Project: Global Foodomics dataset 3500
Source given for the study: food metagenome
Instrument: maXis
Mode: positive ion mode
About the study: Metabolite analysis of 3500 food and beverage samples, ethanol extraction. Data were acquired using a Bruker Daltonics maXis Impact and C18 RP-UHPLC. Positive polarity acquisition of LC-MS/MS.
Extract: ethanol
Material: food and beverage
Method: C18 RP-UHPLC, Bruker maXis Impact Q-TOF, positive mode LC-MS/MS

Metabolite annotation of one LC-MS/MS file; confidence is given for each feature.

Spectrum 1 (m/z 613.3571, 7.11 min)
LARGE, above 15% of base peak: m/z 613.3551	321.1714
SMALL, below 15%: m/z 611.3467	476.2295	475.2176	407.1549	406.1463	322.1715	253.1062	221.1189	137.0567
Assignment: Unknown.

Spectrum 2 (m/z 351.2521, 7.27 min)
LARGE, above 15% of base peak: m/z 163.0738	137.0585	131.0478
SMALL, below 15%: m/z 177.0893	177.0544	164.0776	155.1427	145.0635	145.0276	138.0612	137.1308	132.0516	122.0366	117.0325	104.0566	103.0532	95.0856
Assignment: Ion C21H35O4+, likely [M+H]+ of C21H34O4; structure open. Likely class: Phenols. Confidence 0.99.
Possible structures for C21H34O4 [M+H]+ (probability): CCCCCCCCCC(=O)CC(O)CCc1ccc(O)c(OC)c1 (in silico) 16% | other 84%
Fragment ions: 103.0532 C8H7+ | 131.0478 C9H7O+ | 137.0585 C8H9O2+ | 145.0276 C9H5O2+ | 155.1427 C10H19O+ | 163.0738 C10H11O2+ | 177.0544 C10H9O3+

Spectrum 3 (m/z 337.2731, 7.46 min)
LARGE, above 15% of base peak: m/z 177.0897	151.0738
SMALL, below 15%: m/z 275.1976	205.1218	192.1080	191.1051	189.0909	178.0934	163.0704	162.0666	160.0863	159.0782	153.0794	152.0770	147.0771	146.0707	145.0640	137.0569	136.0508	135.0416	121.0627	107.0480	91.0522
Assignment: Ion C21H37O3+, likely [M+H]+ of C21H36O3; structure open. Confidence 0.90.
Fragment ions: 151.0738 C9H11O2+ | 177.0897 C11H13O2+

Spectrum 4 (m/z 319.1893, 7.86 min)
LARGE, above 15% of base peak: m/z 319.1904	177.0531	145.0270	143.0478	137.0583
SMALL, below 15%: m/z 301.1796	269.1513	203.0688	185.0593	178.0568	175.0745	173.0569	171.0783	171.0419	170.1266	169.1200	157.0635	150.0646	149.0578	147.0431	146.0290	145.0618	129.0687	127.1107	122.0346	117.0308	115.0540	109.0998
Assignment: Ion C19H27O4+, likely [M+H]+ of C19H26O4; structure open. Confidence 0.98.
Possible structures for C19H26O4 [M+H]+ (probability): CCCCCCCC(O)=CC(=O)C=Cc1ccc(O)c(OC)c1 44% | other 56%
Fragment ions: 109.0998 C8H13+ | 115.0540 C9H7+ | 127.1107 C8H15O+ | 137.0583 C8H9O2+ | 143.0478 C10H7O+ | 145.0270 C9H5O2+ | 149.0578 C9H9O2+ | 169.1200 C10H17O2+ | 171.0419 C11H7O2+ | 175.0745 C11H11O2+ | 177.0531 C10H9O3+ | 203.0688 C12H11O3+ | 269.1513 C18H21O2+ (loss of CH6O2) | 301.1796 C19H25O3+ (loss of H2O) | 319.1904 C19H27O4+ precursor

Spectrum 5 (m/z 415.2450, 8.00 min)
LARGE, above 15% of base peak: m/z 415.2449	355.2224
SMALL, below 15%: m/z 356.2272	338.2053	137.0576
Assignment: Ion C23H36NaO5+, likely [M+Na]+ of C23H36O5; structure open. Confidence 0.98.
Possible structures for C23H36O5 [M+Na]+ (probability): CCCCCCCCCC(CC(=O)CCc1ccc(O)c(OC)c1)OC(C)=O 12% | other 88%
Fragment ions: 355.2224 C21H32NaO3+ (loss of C2H4O2) | 415.2449 C23H36NaO5+ precursor

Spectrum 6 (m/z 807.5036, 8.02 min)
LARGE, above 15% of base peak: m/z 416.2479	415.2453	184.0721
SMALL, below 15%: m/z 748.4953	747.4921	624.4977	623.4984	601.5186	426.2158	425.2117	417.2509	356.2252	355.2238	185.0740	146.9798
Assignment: Ion C46H72NaO10+, likely [2M+Na]+ of C23H36O5; structure open. This ion alone may not settle the call. Confidence 0.92.

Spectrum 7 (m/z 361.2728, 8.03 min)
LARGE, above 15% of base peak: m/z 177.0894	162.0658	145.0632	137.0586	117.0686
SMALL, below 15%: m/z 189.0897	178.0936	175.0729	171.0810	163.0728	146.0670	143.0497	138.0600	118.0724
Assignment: The ion is C23H37O3+. Likely class: Phenols. Confidence 0.99.
Fragment ions: 117.0686 C9H9+ | 137.0586 C8H9O2+ | 145.0632 C10H9O+ | 163.0728 C10H11O2+ | 177.0894 C11H13O2+ | 189.0897 C12H13O2+

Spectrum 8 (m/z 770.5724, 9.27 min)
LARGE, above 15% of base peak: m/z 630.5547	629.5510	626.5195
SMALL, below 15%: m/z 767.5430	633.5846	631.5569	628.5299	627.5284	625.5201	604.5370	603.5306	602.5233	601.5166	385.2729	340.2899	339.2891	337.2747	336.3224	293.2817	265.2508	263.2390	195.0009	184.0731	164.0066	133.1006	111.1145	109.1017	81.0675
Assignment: The ion is C43H81NO8P+. Confidence 0.99.
Fragment ions: 109.1017 C8H13+ | 133.1006 C10H13+ | 265.2508 C18H33O+ | 293.2817 C20H37O+ | 601.5166 C39H69O4+ | 603.5306 C39H71O4+ | 626.5195 C37H73NO4P+ | 627.5284 C41H71O4+ | 629.5510 C41H73O4+ | 630.5547 C37H77NO4P+

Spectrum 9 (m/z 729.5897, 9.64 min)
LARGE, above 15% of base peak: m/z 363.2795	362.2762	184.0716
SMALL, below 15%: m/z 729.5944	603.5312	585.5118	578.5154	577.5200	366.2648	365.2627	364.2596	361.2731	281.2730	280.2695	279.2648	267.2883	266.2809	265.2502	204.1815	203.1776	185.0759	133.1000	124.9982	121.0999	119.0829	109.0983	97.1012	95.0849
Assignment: [M+H]+ of SM 36:2;O2, C41H81N2O6P (rule-based lipid annotation). Sum composition; the individual chains are not resolved.
Fragment ions: 184.0716 C5H15NO4P+ | 362.2762 C19H41NO3P+

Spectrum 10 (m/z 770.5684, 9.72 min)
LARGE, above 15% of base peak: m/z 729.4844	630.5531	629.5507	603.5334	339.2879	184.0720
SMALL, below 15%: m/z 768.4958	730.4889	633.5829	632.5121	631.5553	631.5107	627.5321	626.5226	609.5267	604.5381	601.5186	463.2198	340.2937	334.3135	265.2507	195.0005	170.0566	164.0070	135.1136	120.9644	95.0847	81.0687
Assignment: The ion is C43H81NO8P+. Likely class: Glycerophospholipids. Confidence 0.98.
Fragment ions: 81.0687 C6H9+ | 95.0847 C7H11+ | 170.0566 C4H13NO4P+ | 184.0720 C5H15NO4P+ | 265.2507 C18H33O+ | 339.2879 C21H39O3+ | 601.5186 C39H69O4+ | 603.5334 C39H71O4+ | 626.5226 C37H73NO4P+ | 627.5321 C41H71O4+ | 629.5507 C41H73O4+ | 632.5121 C39H71NO3P+ | 633.5829 C41H77O4+

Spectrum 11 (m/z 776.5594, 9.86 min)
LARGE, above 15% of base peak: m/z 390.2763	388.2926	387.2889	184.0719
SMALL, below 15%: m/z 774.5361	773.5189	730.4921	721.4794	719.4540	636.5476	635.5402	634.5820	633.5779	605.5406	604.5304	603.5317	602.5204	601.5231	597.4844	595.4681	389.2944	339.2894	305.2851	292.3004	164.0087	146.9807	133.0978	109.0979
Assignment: The ion is C45H79NO7P+. Likely class: Glycerophospholipids. Confidence 0.92.
Fragment ions: 164.0087 C4H7NO4P+ | 184.0719 C5H15NO4P+ | 292.3004 C20H38N+ | 603.5317 C39H71O4+ | 633.5779 C41H77O4+ | 634.5820 C44H76NO+ | 635.5402 C43H71O3+

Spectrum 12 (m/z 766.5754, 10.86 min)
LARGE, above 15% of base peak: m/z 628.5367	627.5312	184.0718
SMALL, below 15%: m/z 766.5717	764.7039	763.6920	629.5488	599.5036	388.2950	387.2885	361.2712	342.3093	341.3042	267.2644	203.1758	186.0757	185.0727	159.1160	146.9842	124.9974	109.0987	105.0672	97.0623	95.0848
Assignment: [M+H]+ of PC O-36:5, C44H80NO7P (rule-based lipid annotation).
Fragment ions: 184.0718 C5H15NO4P+ | 341.3042 C21H41O3+ | 627.5312 C41H71O4+ | 628.5367 C37H75NO4P+ | 629.5488 C41H73O4+ | 766.5717 C44H81NO7P+ precursor
